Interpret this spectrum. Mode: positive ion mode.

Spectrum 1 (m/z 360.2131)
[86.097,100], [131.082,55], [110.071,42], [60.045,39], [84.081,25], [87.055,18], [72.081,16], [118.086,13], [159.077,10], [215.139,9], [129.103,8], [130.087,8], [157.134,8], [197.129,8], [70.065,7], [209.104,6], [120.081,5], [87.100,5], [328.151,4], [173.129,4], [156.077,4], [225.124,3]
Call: Likely formula C16H29N3O6 ([M+H]+, ion C16H30N3O6+). Observed at 2.0 min.
Peaks: 215.139 C10H19N2O3+; 197.129 C10H17N2O2+; 159.077 C6H11N2O3+; 157.134 C8H17N2O+; 131.082 C5H11N2O2+; 130.087 C6H12NO2+; 129.103 C6H13N2O+; 120.081 C8H10N+; 118.086 C5H12NO2+; 110.071 C5H8N3+; 87.055 C3H7N2O+; 86.097 C5H12N+; 84.081 C5H10N+; 72.081 C4H10N+; 70.065 C4H8N+; 60.045 C2H6NO+
Chance of each structure for C16H29N3O6 [M+H]+: 0.16 CC(=O)NC(CO)C(=O)NC(CC(C)C)C(=O)NC(C(=O)O)C(C)C; 0.04 Leu-Glu-Val, CC(C)CC(N)C(=O)NC(CCC(=O)O)C(=O)NC(C(=O)O)C(C)C; 0.80 none of these

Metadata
Sample origin: Homo sapiens
Acquired on: Q Exactive
Study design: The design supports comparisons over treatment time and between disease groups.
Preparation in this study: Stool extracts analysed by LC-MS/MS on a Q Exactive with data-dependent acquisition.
Sample metadata: time: week 4; material: feces; clinical group: ulcerative colitis
Dataset: Untargeted Metabolomics Samples UCSD
